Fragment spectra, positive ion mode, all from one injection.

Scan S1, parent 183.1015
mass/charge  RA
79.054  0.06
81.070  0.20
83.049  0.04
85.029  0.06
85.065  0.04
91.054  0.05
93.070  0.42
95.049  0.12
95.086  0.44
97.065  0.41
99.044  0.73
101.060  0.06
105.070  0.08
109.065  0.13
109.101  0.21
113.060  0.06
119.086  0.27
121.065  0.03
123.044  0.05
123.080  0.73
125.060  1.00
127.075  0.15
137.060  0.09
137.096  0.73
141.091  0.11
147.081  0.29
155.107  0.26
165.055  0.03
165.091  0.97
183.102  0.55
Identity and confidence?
Ion formula C10H15O3+; adduct and structure open. Estimated probability 1.00. Retention time: 0.3 min.
Fragment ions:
- 183.102 = C10H15O3+ (precursor)
- 165.091 = C10H13O2+ (loss of H2O)
- 155.107 = C9H15O2+ (loss of CO)
- 147.081 = C10H11O+ (loss of 2 H2O)
- 141.091 = C8H13O2+ (loss of C2H2O)
- 137.096 = C9H13O+ (loss of CH2O2)
- 137.060 = C8H9O2+ (loss of C2H6O)
- 127.075 = C7H11O2+ (loss of C3H4O)
- 125.060 = C7H9O2+ (loss of C3H6O)
- 123.044 = C7H7O2+ (loss of C3H8O)
- 119.086 = C9H11+ (loss of CH2O2 + H2O)
- 113.060 = C6H9O2+ (loss of C4H6O)
- 109.101 = C8H13+ (loss of C2H2O3)
- 109.065 = C7H9O+ (loss of C3H6O2)
- 105.070 = C8H9+ (loss of C2H6O3)
- 101.060 = C5H9O2+ (loss of C5H6O)
- 99.044 = C5H7O2+ (loss of C5H8O)
- 97.065 = C6H9O+ (loss of C4H6O2)
- 95.086 = C7H11+ (loss of C3H4O3)
- 95.049 = C6H7O+ (loss of C4H8O2)
- 93.070 = C7H9+ (loss of C3H6O3)
- 91.054 = C7H7+ (loss of C3H8O3)
- 85.029 = C4H5O2+ (loss of C6H10O)
- 83.049 = C5H7O+ (loss of C5H8O2)
- 81.070 = C6H9+ (loss of C4H6O3)
- 79.054 = C6H7+ (loss of C4H8O3)

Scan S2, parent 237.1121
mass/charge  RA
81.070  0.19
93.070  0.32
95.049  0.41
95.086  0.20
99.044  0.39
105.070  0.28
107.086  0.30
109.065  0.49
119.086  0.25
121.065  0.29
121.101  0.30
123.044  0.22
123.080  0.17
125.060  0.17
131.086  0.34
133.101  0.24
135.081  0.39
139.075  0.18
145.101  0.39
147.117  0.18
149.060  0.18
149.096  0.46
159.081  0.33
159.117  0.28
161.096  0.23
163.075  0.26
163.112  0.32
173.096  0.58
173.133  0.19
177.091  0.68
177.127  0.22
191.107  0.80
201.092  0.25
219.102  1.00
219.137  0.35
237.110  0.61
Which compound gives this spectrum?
No annotation. Retention time: 0.1 min.

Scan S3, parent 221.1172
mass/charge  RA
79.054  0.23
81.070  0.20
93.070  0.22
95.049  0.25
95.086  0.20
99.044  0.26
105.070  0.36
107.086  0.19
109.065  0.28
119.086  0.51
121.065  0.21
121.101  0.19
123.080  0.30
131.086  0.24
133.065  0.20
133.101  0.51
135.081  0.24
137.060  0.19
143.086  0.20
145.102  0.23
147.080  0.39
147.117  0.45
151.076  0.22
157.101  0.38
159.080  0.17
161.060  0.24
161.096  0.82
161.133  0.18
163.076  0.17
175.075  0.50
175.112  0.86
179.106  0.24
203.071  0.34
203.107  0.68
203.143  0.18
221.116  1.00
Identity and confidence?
Level 3: related to the [M+H-2H2O]+ ion of artemisinin, CC1CCC2C(C)C(=O)OC3OC4(C)CCC1C32OO4, with -C2H2 (-26.0157 Da). (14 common, 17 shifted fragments) That gives C13H17O3+. The link is tentative. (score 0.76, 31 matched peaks). Retention time: 0.1 min.
Fragment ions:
- 221.116 = C13H17O3+ (precursor)
- 203.107 = C13H15O2+ (loss of H2O)
- 179.106 = C11H15O2+ (loss of C2H2O)
- 175.112 = C12H15O+ (loss of CH2O2)
- 163.076 = C10H11O2+ (loss of C3H6O)
- 161.096 = C11H13O+ (loss of C2H4O2)
- 159.080 = C11H11O+ (loss of C2H6O2)
- 157.101 = C12H13+ (loss of CH2O2 + H2O)
- 151.076 = C9H11O2+ (loss of C4H6O)
- 147.117 = C11H15+ (loss of C2H2O3)
- 147.080 = C10H11O+ (loss of C3H6O2)
- 145.102 = C11H13+ (loss of C2H4O3)
- 143.086 = C11H11+ (loss of C2H6O3)
- 135.081 = C9H11O+ (loss of C4H6O2)
- 133.101 = C10H13+ (loss of C3H4O3)
- 133.065 = C9H9O+ (loss of C4H8O2)
- 131.086 = C10H11+ (loss of C3H6O3)
- 121.065 = C8H9O+ (loss of C5H8O2)
- 119.086 = C9H11+ (loss of C4H6O3)
- 109.065 = C7H9O+ (loss of C6H8O2)
- 107.086 = C8H11+ (loss of C5H6O3)
- 105.070 = C8H9+ (loss of C5H8O3)
- 95.086 = C7H11+ (loss of C6H6O3)
- 95.049 = C6H7O+ (loss of C7H10O2)
- 93.070 = C7H9+ (loss of C6H8O3)
- 81.070 = C6H9+ (loss of C7H8O3)
- 79.054 = C6H7+ (loss of C7H10O3)

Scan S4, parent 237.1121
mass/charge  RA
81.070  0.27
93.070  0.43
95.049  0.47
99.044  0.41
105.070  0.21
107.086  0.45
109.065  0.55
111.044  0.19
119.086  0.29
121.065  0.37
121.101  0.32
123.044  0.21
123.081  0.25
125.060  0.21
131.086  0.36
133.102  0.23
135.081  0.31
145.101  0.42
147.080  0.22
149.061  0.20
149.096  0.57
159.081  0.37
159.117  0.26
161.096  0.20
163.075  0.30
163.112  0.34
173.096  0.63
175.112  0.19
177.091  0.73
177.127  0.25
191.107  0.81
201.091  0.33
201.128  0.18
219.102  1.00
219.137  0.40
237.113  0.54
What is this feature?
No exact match. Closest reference: artemisinin, CC1CCC2C(C)C(=O)OC3OC4(C)CCC1C32OO4 ([M+H-H2O]+ 265.1434), shifted by -28.0313 (-C2H4). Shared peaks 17, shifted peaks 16. That gives C13H17O4+. The scaffold is a hypothesis. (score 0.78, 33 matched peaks). Retention time: 0.2 min.
Fragment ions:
- 237.113 = C13H17O4+ (precursor)
- 219.102 = C13H15O3+ (loss of H2O)
- 201.091 = C13H13O2+ (loss of 2 H2O)
- 191.107 = C12H15O2+ (loss of CH2O2)
- 177.091 = C11H13O2+ (loss of C2H4O2)
- 173.096 = C12H13O+ (loss of CH2O2 + H2O)
- 163.112 = C11H15O+ (loss of C2H2O3)
- 163.075 = C10H11O2+ (loss of C3H6O2)
- 161.096 = C11H13O+ (loss of C2H4O3)
- 159.117 = C12H15+ (loss of CH2O4)
- 159.081 = C11H11O+ (loss of C2H6O3)
- 149.096 = C10H13O+ (loss of C3H4O3)
- 149.061 = C9H9O2+ (loss of C4H8O2)
- 147.080 = C10H11O+ (loss of C3H6O3)
- 145.101 = C11H13+ (loss of C2H4O4)
- 135.081 = C9H11O+ (loss of C4H6O3)
- 133.102 = C10H13+ (loss of C3H4O4)
- 131.086 = C10H11+ (loss of C3H6O4)
- 125.060 = C7H9O2+ (loss of C6H8O2)
- 123.044 = C7H7O2+ (loss of C6H10O2)
- 121.065 = C8H9O+ (loss of C5H8O3)
- 119.086 = C9H11+ (loss of C4H6O4)
- 109.065 = C7H9O+ (loss of C6H8O3)
- 107.086 = C8H11+ (loss of C5H6O4)
- 105.070 = C8H9+ (loss of C5H8O4)
- 99.044 = C5H7O2+ (loss of C8H10O2)
- 95.049 = C6H7O+ (loss of C7H10O3)
- 93.070 = C7H9+ (loss of C6H8O4)
- 81.070 = C6H9+ (loss of C7H8O4)

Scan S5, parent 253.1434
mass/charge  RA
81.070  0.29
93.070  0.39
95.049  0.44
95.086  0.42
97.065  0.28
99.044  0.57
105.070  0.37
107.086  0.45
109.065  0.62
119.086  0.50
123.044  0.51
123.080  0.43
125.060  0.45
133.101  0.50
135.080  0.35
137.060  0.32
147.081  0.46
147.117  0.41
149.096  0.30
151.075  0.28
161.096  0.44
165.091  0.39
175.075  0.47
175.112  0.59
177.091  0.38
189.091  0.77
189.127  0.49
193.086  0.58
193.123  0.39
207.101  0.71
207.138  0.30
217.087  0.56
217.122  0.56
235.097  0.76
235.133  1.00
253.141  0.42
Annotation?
Ion formula C14H21O4+; adduct and structure open. Estimated probability 1.00. Retention time: 0.2 min.
Fragment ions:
- 253.141 = C14H21O4+ (precursor)
- 235.133 = C14H19O3+ (loss of H2O)
- 217.122 = C14H17O2+ (loss of 2 H2O)
- 207.138 = C13H19O2+ (loss of CH2O2)
- 207.101 = C12H15O3+ (loss of C2H6O)
- 193.123 = C12H17O2+ (loss of C2H4O2)
- 193.086 = C11H13O3+ (loss of C3H8O)
- 189.127 = C13H17O+ (loss of CH2O2 + H2O)
- 189.091 = C12H13O2+ (loss of C2H8O2)
- 177.091 = C11H13O2+ (loss of C3H8O2)
- 175.112 = C12H15O+ (loss of C2H6O3)
- 175.075 = C11H11O2+ (loss of C3H10O2)
- 165.091 = C10H13O2+ (loss of C4H8O2)
- 161.096 = C11H13O+ (loss of C3H8O3)
- 151.075 = C9H11O2+ (loss of C5H10O2)
- 149.096 = C10H13O+ (loss of C4H8O3)
- 147.117 = C11H15+ (loss of C3H6O4)
- 147.081 = C10H11O+ (loss of C4H10O3)
- 137.060 = C8H9O2+ (loss of C6H12O2)
- 135.080 = C9H11O+ (loss of C5H10O3)
- 133.101 = C10H13+ (loss of C4H8O4)
- 125.060 = C7H9O2+ (loss of C7H12O2)
- 123.044 = C7H7O2+ (loss of C7H14O2)
- 119.086 = C9H11+ (loss of C5H10O4)
- 109.065 = C7H9O+ (loss of C7H12O3)
- 107.086 = C8H11+ (loss of C6H10O4)
- 105.070 = C8H9+ (loss of C6H12O4)
- 99.044 = C5H7O2+ (loss of C9H14O2)
- 97.065 = C6H9O+ (loss of C8H12O3)
- 95.086 = C7H11+ (loss of C7H10O4)
- 95.049 = C6H7O+ (loss of C8H14O3)
- 93.070 = C7H9+ (loss of C7H12O4)
- 81.070 = C6H9+ (loss of C8H12O4)

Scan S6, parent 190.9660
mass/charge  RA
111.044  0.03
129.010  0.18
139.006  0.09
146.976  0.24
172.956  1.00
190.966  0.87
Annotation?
Ion C7H5Cl2O2+, likely [M+H]+ of C7H4Cl2O2; structure open. Estimated probability 1.00. Retention time: 0.1 min.
Ranked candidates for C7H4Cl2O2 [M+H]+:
- 2,4-Dichlorobenzoic acid, O=C(O)c1ccc(Cl)cc1Cl (0.30)
- 2,6-dichlorobenzoic acid, O=C(O)c1c(Cl)cccc1Cl (0.10)
- 2,5-dichlorobenzoic acid, O=C(O)c1cc(Cl)ccc1Cl (0.09)
- 3,4-dichlorobenzoic acid, O=C(O)c1ccc(Cl)c(Cl)c1 (0.05)
- 2,3-dichlorobenzoic acid, O=C(O)c1cccc(Cl)c1Cl (0.05)
- other (0.41)
Fragment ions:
- 190.966 = C7H5Cl2O2+ (precursor)
- 172.956 = C7H3Cl2O+ (loss of H2O)
- 146.976 = C6H5Cl2+ (loss of CO2)

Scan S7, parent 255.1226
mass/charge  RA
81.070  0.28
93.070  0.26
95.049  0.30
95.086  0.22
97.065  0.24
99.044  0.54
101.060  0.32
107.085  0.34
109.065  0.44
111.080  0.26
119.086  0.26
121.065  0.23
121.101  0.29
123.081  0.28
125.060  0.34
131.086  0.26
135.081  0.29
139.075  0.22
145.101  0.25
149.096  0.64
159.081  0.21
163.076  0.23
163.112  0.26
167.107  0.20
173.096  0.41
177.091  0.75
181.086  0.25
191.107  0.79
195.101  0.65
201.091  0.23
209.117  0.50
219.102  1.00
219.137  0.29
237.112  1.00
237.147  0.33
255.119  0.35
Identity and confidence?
Ion formula C13H19O5+; adduct and structure open. Estimated probability 1.00. Retention time: 0.2 min.
Fragment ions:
- 237.112 = C13H17O4+ (loss of H2O)
- 219.102 = C13H15O3+ (loss of 2 H2O)
- 209.117 = C12H17O3+ (loss of CH2O2)
- 201.091 = C13H13O2+ (loss of 3 H2O)
- 195.101 = C11H15O3+ (loss of C2H4O2)
- 191.107 = C12H15O2+ (loss of CH2O2 + H2O)
- 181.086 = C10H13O3+ (loss of C3H6O2)
- 177.091 = C11H13O2+ (loss of C2H6O3)
- 173.096 = C12H13O+ (loss of CH6O4)
- 167.107 = C10H15O2+ (loss of C3H4O3)
- 163.112 = C11H15O+ (loss of C2H4O4)
- 163.076 = C10H11O2+ (loss of C3H8O3)
- 159.081 = C11H11O+ (loss of C2H8O4)
- 149.096 = C10H13O+ (loss of C3H6O4)
- 145.101 = C11H13+ (loss of C2H6O5)
- 139.075 = C8H11O2+ (loss of C5H8O3)
- 135.081 = C9H11O+ (loss of C4H8O4)
- 131.086 = C10H11+ (loss of C3H8O5)
- 125.060 = C7H9O2+ (loss of C6H10O3)
- 121.065 = C8H9O+ (loss of C5H10O4)
- 119.086 = C9H11+ (loss of C4H8O5)
- 111.080 = C7H11O+ (loss of C6H8O4)
- 109.065 = C7H9O+ (loss of C6H10O4)
- 107.085 = C8H11+ (loss of C5H8O5)
- 101.060 = C5H9O2+ (loss of C8H10O3)
- 99.044 = C5H7O2+ (loss of C8H12O3)
- 97.065 = C6H9O+ (loss of C7H10O4)
- 95.086 = C7H11+ (loss of C6H8O5)
- 95.049 = C6H7O+ (loss of C7H12O4)
- 93.070 = C7H9+ (loss of C6H10O5)
- 81.070 = C6H9+ (loss of C7H10O5)

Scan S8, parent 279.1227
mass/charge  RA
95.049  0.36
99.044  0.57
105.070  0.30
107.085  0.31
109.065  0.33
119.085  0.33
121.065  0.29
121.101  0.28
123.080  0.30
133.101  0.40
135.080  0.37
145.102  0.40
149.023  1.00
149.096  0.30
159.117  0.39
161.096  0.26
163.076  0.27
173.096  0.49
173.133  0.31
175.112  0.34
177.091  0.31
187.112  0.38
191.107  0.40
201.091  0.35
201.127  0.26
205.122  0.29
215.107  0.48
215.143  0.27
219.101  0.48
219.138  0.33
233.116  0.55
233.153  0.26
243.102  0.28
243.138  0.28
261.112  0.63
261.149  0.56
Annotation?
No annotation. Retention time: 0.2 min.

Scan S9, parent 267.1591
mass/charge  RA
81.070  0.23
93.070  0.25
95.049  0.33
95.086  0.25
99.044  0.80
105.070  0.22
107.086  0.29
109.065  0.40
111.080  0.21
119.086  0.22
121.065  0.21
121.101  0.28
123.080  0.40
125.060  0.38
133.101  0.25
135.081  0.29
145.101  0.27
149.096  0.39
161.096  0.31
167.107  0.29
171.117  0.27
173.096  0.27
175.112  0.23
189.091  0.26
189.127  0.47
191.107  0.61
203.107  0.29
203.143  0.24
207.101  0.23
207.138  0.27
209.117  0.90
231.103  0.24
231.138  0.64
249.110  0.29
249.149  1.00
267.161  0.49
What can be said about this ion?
Ion formula C15H23O4+; adduct and structure open. Estimated probability 1.00. Retention time: 0.2 min.
Fragment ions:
- 267.161 = C15H23O4+ (precursor)
- 249.149 = C15H21O3+ (loss of H2O)
- 231.138 = C15H19O2+ (loss of 2 H2O)
- 209.117 = C12H17O3+ (loss of C3H6O)
- 207.138 = C13H19O2+ (loss of C2H4O2)
- 207.101 = C12H15O3+ (loss of C3H8O)
- 203.143 = C14H19O+ (loss of CH2O2 + H2O)
- 203.107 = C13H15O2+ (loss of C2H8O2)
- 191.107 = C12H15O2+ (loss of C3H8O2)
- 189.127 = C13H17O+ (loss of C2H6O3)
- 189.091 = C12H13O2+ (loss of C3H10O2)
- 175.112 = C12H15O+ (loss of C3H8O3)
- 173.096 = C12H13O+ (loss of C3H10O3)
- 171.117 = C13H15+ (loss of C2H8O4)
- 167.107 = C10H15O2+ (loss of C5H8O2)
- 161.096 = C11H13O+ (loss of C4H10O3)
- 149.096 = C10H13O+ (loss of C5H10O3)
- 145.101 = C11H13+ (loss of C4H10O4)
- 135.081 = C9H11O+ (loss of C6H12O3)
- 133.101 = C10H13+ (loss of C5H10O4)
- 125.060 = C7H9O2+ (loss of C8H14O2)
- 121.065 = C8H9O+ (loss of C7H14O3)
- 119.086 = C9H11+ (loss of C6H12O4)
- 111.080 = C7H11O+ (loss of C8H12O3)
- 109.065 = C7H9O+ (loss of C8H14O3)
- 107.086 = C8H11+ (loss of C7H12O4)
- 105.070 = C8H9+ (loss of C7H14O4)
- 99.044 = C5H7O2+ (loss of C10H16O2)
- 95.086 = C7H11+ (loss of C8H12O4)
- 95.049 = C6H7O+ (loss of C9H16O3)
- 93.070 = C7H9+ (loss of C8H14O4)
- 81.070 = C6H9+ (loss of C9H14O4)

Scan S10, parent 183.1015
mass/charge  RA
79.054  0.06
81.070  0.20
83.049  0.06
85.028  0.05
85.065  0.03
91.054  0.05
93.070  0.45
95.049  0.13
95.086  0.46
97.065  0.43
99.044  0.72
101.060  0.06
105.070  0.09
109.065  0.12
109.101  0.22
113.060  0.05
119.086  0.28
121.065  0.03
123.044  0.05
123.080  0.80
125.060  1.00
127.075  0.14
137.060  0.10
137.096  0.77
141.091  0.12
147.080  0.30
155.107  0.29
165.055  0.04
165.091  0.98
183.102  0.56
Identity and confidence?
Ion formula C10H15O3+; adduct and structure open. Estimated probability 1.00. Retention time: 0.2 min.
Fragment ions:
- 183.102 = C10H15O3+ (precursor)
- 165.091 = C10H13O2+ (loss of H2O)
- 155.107 = C9H15O2+ (loss of CO)
- 147.080 = C10H11O+ (loss of 2 H2O)
- 141.091 = C8H13O2+ (loss of C2H2O)
- 137.096 = C9H13O+ (loss of CH2O2)
- 137.060 = C8H9O2+ (loss of C2H6O)
- 127.075 = C7H11O2+ (loss of C3H4O)
- 125.060 = C7H9O2+ (loss of C3H6O)
- 123.044 = C7H7O2+ (loss of C3H8O)
- 119.086 = C9H11+ (loss of CH2O2 + H2O)
- 113.060 = C6H9O2+ (loss of C4H6O)
- 109.101 = C8H13+ (loss of C2H2O3)
- 109.065 = C7H9O+ (loss of C3H6O2)
- 105.070 = C8H9+ (loss of C2H6O3)
- 101.060 = C5H9O2+ (loss of C5H6O)
- 99.044 = C5H7O2+ (loss of C5H8O)
- 97.065 = C6H9O+ (loss of C4H6O2)
- 95.086 = C7H11+ (loss of C3H4O3)
- 95.049 = C6H7O+ (loss of C4H8O2)
- 93.070 = C7H9+ (loss of C3H6O3)
- 91.054 = C7H7+ (loss of C3H8O3)
- 85.028 = C4H5O2+ (loss of C6H10O)
- 83.049 = C5H7O+ (loss of C5H8O2)
- 81.070 = C6H9+ (loss of C4H6O3)
- 79.054 = C6H7+ (loss of C4H8O3)

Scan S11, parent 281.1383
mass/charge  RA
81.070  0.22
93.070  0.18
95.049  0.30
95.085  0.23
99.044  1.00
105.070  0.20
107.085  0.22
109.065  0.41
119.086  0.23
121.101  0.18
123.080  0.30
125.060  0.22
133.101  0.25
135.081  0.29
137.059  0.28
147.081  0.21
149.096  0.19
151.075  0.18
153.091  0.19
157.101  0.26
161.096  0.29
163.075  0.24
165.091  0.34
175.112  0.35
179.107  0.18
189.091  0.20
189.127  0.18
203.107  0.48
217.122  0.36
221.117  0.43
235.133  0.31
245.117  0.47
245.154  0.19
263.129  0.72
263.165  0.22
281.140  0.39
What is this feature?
Ion formula C15H21O5+; adduct and structure open. Estimated probability 1.00. Retention time: 0.3 min.
Ranked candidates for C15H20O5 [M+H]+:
- Phaseic acid, CC(C=CC1(O)C2(C)COC1(C)CC(=O)C2)=CC(=O)O (0.12)
- other (0.88)
Fragment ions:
- 281.140 = C15H21O5+ (precursor)
- 263.129 = C15H19O4+ (loss of H2O)
- 245.117 = C15H17O3+ (loss of 2 H2O)
- 235.133 = C14H19O3+ (loss of CH2O2)
- 221.117 = C13H17O3+ (loss of C2H4O2)
- 217.122 = C14H17O2+ (loss of CH2O2 + H2O)
- 203.107 = C13H15O2+ (loss of C2H6O3)
- 189.127 = C13H17O+ (loss of C2H4O4)
- 189.091 = C12H13O2+ (loss of C3H8O3)
- 179.107 = C11H15O2+ (loss of C4H6O3)
- 175.112 = C12H15O+ (loss of C3H6O4)
- 165.091 = C10H13O2+ (loss of C5H8O3)
- 163.075 = C10H11O2+ (loss of C5H10O3)
- 161.096 = C11H13O+ (loss of C4H8O4)
- 157.101 = C12H13+ (loss of C3H8O5)
- 153.091 = C9H13O2+ (loss of C6H8O3)
- 151.075 = C9H11O2+ (loss of C6H10O3)
- 149.096 = C10H13O+ (loss of C5H8O4)
- 147.081 = C10H11O+ (loss of C5H10O4)
- 137.059 = C8H9O2+ (loss of C7H12O3)
- 135.081 = C9H11O+ (loss of C6H10O4)
- 133.101 = C10H13+ (loss of C5H8O5)
- 125.060 = C7H9O2+ (loss of C8H12O3)
- 119.086 = C9H11+ (loss of C6H10O5)
- 109.065 = C7H9O+ (loss of C8H12O4)
- 107.085 = C8H11+ (loss of C7H10O5)
- 105.070 = C8H9+ (loss of C7H12O5)
- 99.044 = C5H7O2+ (loss of C10H14O3)
- 95.085 = C7H11+ (loss of C8H10O5)
- 95.049 = C6H7O+ (loss of C9H14O4)
- 93.070 = C7H9+ (loss of C8H12O5)
- 81.070 = C6H9+

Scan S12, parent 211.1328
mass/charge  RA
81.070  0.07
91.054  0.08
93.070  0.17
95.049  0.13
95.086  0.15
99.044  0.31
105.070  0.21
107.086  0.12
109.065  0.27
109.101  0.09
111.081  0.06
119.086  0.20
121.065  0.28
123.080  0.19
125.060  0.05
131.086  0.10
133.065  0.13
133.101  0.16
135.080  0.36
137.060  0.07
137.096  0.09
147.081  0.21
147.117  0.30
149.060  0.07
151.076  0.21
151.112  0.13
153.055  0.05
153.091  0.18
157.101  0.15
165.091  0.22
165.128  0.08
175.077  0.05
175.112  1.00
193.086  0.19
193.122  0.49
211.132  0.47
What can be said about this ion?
Ion C12H19O3+, likely [M+H]+ of C12H18O3; structure open. Estimated probability 0.81. Retention time: 0.2 min.
Fragment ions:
- 211.132 = C12H19O3+ (precursor)
- 193.122 = C12H17O2+ (loss of H2O)
- 175.112 = C12H15O+ (loss of 2 H2O)
- 165.128 = C11H17O+ (loss of CH2O2)
- 165.091 = C10H13O2+ (loss of C2H6O)
- 157.101 = C12H13+ (loss of 3 H2O)
- 153.091 = C9H13O2+ (loss of C3H6O)
- 153.055 = C8H9O3+ (loss of C4H10)
- 151.112 = C10H15O+ (loss of C2H4O2)
- 151.076 = C9H11O2+ (loss of C3H8O)
- 149.060 = C9H9O2+ (loss of C3H10O)
- 147.117 = C11H15+ (loss of CH2O2 + H2O)
- 147.081 = C10H11O+ (loss of C2H8O2)
- 137.096 = C9H13O+ (loss of C3H6O2)
- 137.060 = C8H9O2+ (loss of C4H10O)
- 135.080 = C9H11O+ (loss of C3H8O2)
- 133.101 = C10H13+ (loss of C2H6O3)
- 133.065 = C9H9O+ (loss of C3H10O2)
- 131.086 = C10H11+ (loss of C2H8O3)
- 125.060 = C7H9O2+ (loss of C5H10O)
- 121.065 = C8H9O+ (loss of C4H10O2)
- 119.086 = C9H11+ (loss of C3H8O3)
- 111.081 = C7H11O+ (loss of C5H8O2)
- 109.101 = C8H13+ (loss of C4H6O3)
- 109.065 = C7H9O+ (loss of C5H10O2)
- 107.086 = C8H11+ (loss of C4H8O3)
- 105.070 = C8H9+ (loss of C4H10O3)
- 99.044 = C5H7O2+ (loss of C7H12O)
- 95.086 = C7H11+ (loss of C5H8O3)
- 95.049 = C6H7O+ (loss of C6H12O2)
- 93.070 = C7H9+ (loss of C5H10O3)
- 91.054 = C7H7+ (loss of C5H12O3)
- 81.070 = C6H9+ (loss of C6H10O3)

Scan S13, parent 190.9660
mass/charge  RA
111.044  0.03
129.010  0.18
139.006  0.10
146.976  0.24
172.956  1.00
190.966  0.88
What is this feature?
Ion C7H5Cl2O2+, likely [M+H]+ of C7H4Cl2O2; structure open. Estimated probability 1.00. Retention time: 0.3 min.
Ranked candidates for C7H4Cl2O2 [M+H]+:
- 2,4-Dichlorobenzoic acid, O=C(O)c1ccc(Cl)cc1Cl (0.30)
- 2,6-dichlorobenzoic acid, O=C(O)c1c(Cl)cccc1Cl (0.10)
- 2,5-dichlorobenzoic acid, O=C(O)c1cc(Cl)ccc1Cl (0.09)
- 3,4-dichlorobenzoic acid, O=C(O)c1ccc(Cl)c(Cl)c1 (0.05)
- 2,3-dichlorobenzoic acid, O=C(O)c1cccc(Cl)c1Cl (0.05)
- other (0.41)
Fragment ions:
- 190.966 = C7H5Cl2O2+ (precursor)
- 172.956 = C7H3Cl2O+ (loss of H2O)
- 146.976 = C6H5Cl2+ (loss of CO2)

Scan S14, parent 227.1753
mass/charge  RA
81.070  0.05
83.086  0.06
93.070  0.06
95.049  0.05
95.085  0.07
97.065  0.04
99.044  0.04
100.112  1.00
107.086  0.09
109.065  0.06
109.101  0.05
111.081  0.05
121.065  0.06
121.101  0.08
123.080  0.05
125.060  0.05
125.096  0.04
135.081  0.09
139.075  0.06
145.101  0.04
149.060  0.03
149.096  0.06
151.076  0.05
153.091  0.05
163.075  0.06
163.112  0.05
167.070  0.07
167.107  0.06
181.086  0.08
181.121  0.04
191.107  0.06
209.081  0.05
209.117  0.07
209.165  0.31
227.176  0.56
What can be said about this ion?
Best ion formula, uncertain: C12H23N2O2+. Estimated probability 0.81. Retention time: 0.2 min.
Fragment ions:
- 227.176 = C12H23N2O2+ (precursor)
- 209.165 = C12H21N2O+ (loss of H2O)
- 167.107 = C10H15O2+ (loss of C2H8N2)
- 163.112 = C11H15O+ (loss of CH8N2O)
- 153.091 = C9H13O2+ (loss of C3H10N2)
- 149.096 = C10H13O+ (loss of C2H10N2O)
- 139.075 = C8H11O2+ (loss of C4H12N2)
- 135.081 = C9H11O+ (loss of C3H12N2O)
- 125.060 = C7H9O2+ (loss of C5H14N2)
- 121.065 = C8H9O+ (loss of C4H14N2O)
- 111.081 = C7H11O+ (loss of C5H12N2O)
- 109.101 = C8H13+ (loss of C4H10N2O2)
- 109.065 = C7H9O+ (loss of C5H14N2O)
- 107.086 = C8H11+ (loss of C4H12N2O2)
- 100.112 = C6H14N+ (loss of C6H9NO2)
- 99.044 = C5H7O2+ (loss of C7H16N2)
- 95.085 = C7H11+ (loss of C5H12N2O2)
- 95.049 = C6H7O+ (loss of C6H16N2O)
- 93.070 = C7H9+ (loss of C5H14N2O2)
- 83.086 = C6H11+ (loss of C6H12N2O2)
- 81.070 = C6H9+ (loss of C6H14N2O2)

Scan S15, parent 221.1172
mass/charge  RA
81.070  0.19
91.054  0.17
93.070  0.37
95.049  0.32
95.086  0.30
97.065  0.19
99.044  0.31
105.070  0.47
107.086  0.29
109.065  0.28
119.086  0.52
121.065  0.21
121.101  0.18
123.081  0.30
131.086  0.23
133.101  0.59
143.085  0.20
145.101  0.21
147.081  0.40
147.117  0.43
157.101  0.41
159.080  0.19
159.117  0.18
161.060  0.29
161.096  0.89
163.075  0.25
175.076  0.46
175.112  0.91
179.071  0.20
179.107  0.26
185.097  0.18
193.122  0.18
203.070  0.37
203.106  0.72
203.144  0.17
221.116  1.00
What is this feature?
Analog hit: artemisinin | CC1CCC2C(C)C(=O)OC3OC4(C)CCC1C32OO4 | [M+H-2H2O]+ | delta -26.0157 | -C2H2. 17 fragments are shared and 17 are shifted. Ion formula C13H17O3+. The link is tentative. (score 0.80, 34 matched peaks). Retention time: 0.2 min.
Fragment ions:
- 221.116 = C13H17O3+ (precursor)
- 203.106 = C13H15O2+ (loss of H2O)
- 193.122 = C12H17O2+ (loss of CO)
- 185.097 = C13H13O+ (loss of 2 H2O)
- 179.107 = C11H15O2+ (loss of C2H2O)
- 175.112 = C12H15O+ (loss of CH2O2)
- 163.075 = C10H11O2+ (loss of C3H6O)
- 161.096 = C11H13O+ (loss of C2H4O2)
- 159.117 = C12H15+ (loss of CH2O3)
- 159.080 = C11H11O+ (loss of C2H6O2)
- 157.101 = C12H13+ (loss of CH2O2 + H2O)
- 147.117 = C11H15+ (loss of C2H2O3)
- 147.081 = C10H11O+ (loss of C3H6O2)
- 145.101 = C11H13+ (loss of C2H4O3)
- 143.085 = C11H11+ (loss of C2H6O3)
- 133.101 = C10H13+ (loss of C3H4O3)
- 131.086 = C10H11+ (loss of C3H6O3)
- 121.065 = C8H9O+ (loss of C5H8O2)
- 119.086 = C9H11+ (loss of C4H6O3)
- 109.065 = C7H9O+ (loss of C6H8O2)
- 107.086 = C8H11+ (loss of C5H6O3)
- 105.070 = C8H9+ (loss of C5H8O3)
- 97.065 = C6H9O+ (loss of C7H8O2)
- 95.086 = C7H11+ (loss of C6H6O3)
- 95.049 = C6H7O+ (loss of C7H10O2)
- 93.070 = C7H9+ (loss of C6H8O3)
- 91.054 = C7H7+ (loss of C6H10O3)
- 81.070 = C6H9+ (loss of C7H8O3)

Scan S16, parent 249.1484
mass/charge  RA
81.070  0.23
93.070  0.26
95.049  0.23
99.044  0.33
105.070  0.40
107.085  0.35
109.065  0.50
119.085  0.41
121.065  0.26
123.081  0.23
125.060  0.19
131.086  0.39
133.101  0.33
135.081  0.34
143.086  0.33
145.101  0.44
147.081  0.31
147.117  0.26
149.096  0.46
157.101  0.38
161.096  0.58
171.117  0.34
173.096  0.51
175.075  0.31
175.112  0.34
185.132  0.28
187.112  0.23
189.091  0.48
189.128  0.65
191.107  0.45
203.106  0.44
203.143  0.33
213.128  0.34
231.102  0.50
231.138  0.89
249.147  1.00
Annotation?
Ion formula C15H21O3+; adduct and structure open. Class: Prenol lipids. Estimated probability 1.00. Retention time: 0.2 min.
Fragment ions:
- 249.147 = C15H21O3+ (precursor)
- 231.138 = C15H19O2+ (loss of H2O)
- 213.128 = C15H17O+ (loss of 2 H2O)
- 203.143 = C14H19O+ (loss of CH2O2)
- 203.106 = C13H15O2+ (loss of C2H6O)
- 191.107 = C12H15O2+ (loss of C3H6O)
- 189.128 = C13H17O+ (loss of C2H4O2)
- 189.091 = C12H13O2+ (loss of C3H8O)
- 187.112 = C13H15O+ (loss of C2H6O2)
- 185.132 = C14H17+ (loss of CH2O2 + H2O)
- 175.112 = C12H15O+ (loss of C3H6O2)
- 175.075 = C11H11O2+ (loss of C4H10O)
- 173.096 = C12H13O+ (loss of C3H8O2)
- 171.117 = C13H15+ (loss of C2H6O3)
- 161.096 = C11H13O+ (loss of C4H8O2)
- 157.101 = C12H13+ (loss of C3H8O3)
- 149.096 = C10H13O+ (loss of C5H8O2)
- 147.117 = C11H15+ (loss of C4H6O3)
- 147.081 = C10H11O+ (loss of C5H10O2)
- 145.101 = C11H13+ (loss of C4H8O3)
- 143.086 = C11H11+ (loss of C4H10O3)
- 135.081 = C9H11O+ (loss of C6H10O2)
- 133.101 = C10H13+ (loss of C5H8O3)
- 131.086 = C10H11+ (loss of C5H10O3)
- 125.060 = C7H9O2+ (loss of C8H12O)
- 121.065 = C8H9O+ (loss of C7H12O2)
- 119.085 = C9H11+ (loss of C6H10O3)
- 109.065 = C7H9O+ (loss of C8H12O2)
- 107.085 = C8H11+ (loss of C7H10O3)
- 105.070 = C8H9+ (loss of C7H12O3)
- 99.044 = C5H7O2+ (loss of C10H14O)
- 95.049 = C6H7O+ (loss of C9H14O2)
- 93.070 = C7H9+ (loss of C8H12O3)
- 81.070 = C6H9+ (loss of C9H12O3)

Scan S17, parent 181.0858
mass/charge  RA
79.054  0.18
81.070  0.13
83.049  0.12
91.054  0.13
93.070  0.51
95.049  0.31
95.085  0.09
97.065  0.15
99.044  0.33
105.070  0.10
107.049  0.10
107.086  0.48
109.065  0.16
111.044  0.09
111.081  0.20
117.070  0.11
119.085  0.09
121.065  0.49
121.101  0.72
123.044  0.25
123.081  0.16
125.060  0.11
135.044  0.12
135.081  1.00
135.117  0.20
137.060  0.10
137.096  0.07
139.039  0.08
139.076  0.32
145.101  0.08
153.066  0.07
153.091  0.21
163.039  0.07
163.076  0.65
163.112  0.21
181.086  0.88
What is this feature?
Ion formula C10H13O3+; adduct and structure open. Estimated probability 1.00. Retention time: 0.1 min.
Fragment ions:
- 181.086 = C10H13O3+ (precursor)
- 163.076 = C10H11O2+ (loss of H2O)
- 153.091 = C9H13O2+ (loss of CO)
- 139.076 = C8H11O2+ (loss of C2H2O)
- 139.039 = C7H7O3+ (loss of C3H6)
- 137.096 = C9H13O+ (loss of CO2)
- 137.060 = C8H9O2+ (loss of C2H4O)
- 135.081 = C9H11O+ (loss of CH2O2)
- 135.044 = C8H7O2+ (loss of C2H6O)
- 125.060 = C7H9O2+ (loss of C3H4O)
- 123.044 = C7H7O2+ (loss of C3H6O)
- 121.065 = C8H9O+ (loss of C2H4O2)
- 119.085 = C9H11+ (loss of CH2O3)
- 117.070 = C9H9+ (loss of CH2O2 + H2O)
- 111.081 = C7H11O+ (loss of C3H2O2)
- 111.044 = C6H7O2+ (loss of C4H6O)
- 109.065 = C7H9O+ (loss of C3H4O2)
- 107.086 = C8H11+ (loss of C2H2O3)
- 107.049 = C7H7O+ (loss of C3H6O2)
- 105.070 = C8H9+ (loss of C2H4O3)
- 99.044 = C5H7O2+ (loss of C5H6O)
- 97.065 = C6H9O+ (loss of C4H4O2)
- 95.085 = C7H11+ (loss of C3H2O3)
- 95.049 = C6H7O+ (loss of C4H6O2)
- 93.070 = C7H9+ (loss of C3H4O3)
- 91.054 = C7H7+ (loss of C3H6O3)
- 83.049 = C5H7O+ (loss of C5H6O2)
- 81.070 = C6H9+ (loss of C4H4O3)
- 79.054 = C6H7+ (loss of C4H6O3)

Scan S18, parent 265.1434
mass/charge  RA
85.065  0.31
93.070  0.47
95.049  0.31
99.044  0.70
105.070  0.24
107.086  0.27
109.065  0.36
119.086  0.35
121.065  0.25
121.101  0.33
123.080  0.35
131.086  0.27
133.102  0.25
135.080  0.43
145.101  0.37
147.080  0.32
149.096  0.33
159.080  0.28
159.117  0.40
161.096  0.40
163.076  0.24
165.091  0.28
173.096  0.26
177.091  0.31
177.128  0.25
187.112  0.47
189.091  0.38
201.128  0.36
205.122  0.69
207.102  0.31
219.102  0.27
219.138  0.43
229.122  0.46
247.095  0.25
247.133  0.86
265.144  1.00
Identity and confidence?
Ion formula C15H21O4+; adduct and structure open. Estimated probability 1.00. Retention time: 0.3 min.
Fragment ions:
- 265.144 = C15H21O4+ (precursor)
- 247.133 = C15H19O3+ (loss of H2O)
- 229.122 = C15H17O2+ (loss of 2 H2O)
- 219.138 = C14H19O2+ (loss of CH2O2)
- 219.102 = C13H15O3+ (loss of C2H6O)
- 207.102 = C12H15O3+ (loss of C3H6O)
- 205.122 = C13H17O2+ (loss of C2H4O2)
- 201.128 = C14H17O+ (loss of CH2O2 + H2O)
- 189.091 = C12H13O2+ (loss of C3H8O2)
- 187.112 = C13H15O+ (loss of C2H6O3)
- 177.128 = C12H17O+ (loss of C3H4O3)
- 177.091 = C11H13O2+ (loss of C4H8O2)
- 173.096 = C12H13O+ (loss of C3H8O3)
- 165.091 = C10H13O2+ (loss of C5H8O2)
- 163.076 = C10H11O2+ (loss of C5H10O2)
- 161.096 = C11H13O+ (loss of C4H8O3)
- 159.117 = C12H15+ (loss of C3H6O4)
- 159.080 = C11H11O+ (loss of C4H10O3)
- 149.096 = C10H13O+ (loss of C5H8O3)
- 147.080 = C10H11O+ (loss of C5H10O3)
- 145.101 = C11H13+ (loss of C4H8O4)
- 135.080 = C9H11O+ (loss of C6H10O3)
- 133.102 = C10H13+ (loss of C5H8O4)
- 131.086 = C10H11+ (loss of C5H10O4)
- 121.065 = C8H9O+ (loss of C7H12O3)
- 119.086 = C9H11+ (loss of C6H10O4)
- 109.065 = C7H9O+ (loss of C8H12O3)
- 107.086 = C8H11+ (loss of C7H10O4)
- 105.070 = C8H9+ (loss of C7H12O4)
- 99.044 = C5H7O2+ (loss of C10H14O2)
- 95.049 = C6H7O+ (loss of C9H14O3)
- 93.070 = C7H9+ (loss of C8H12O4)
- 85.065 = C5H9O+ (loss of C10H12O3)

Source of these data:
Source given for the study: environmental samples
MS platform: Q Exactive
Study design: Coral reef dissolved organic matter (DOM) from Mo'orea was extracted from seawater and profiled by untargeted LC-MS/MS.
Setting: coral reef, Mo'orea
Material: seawater DOM (PPL extract)
Method: Q Exactive LC-MS/MS, PPL extract
Study: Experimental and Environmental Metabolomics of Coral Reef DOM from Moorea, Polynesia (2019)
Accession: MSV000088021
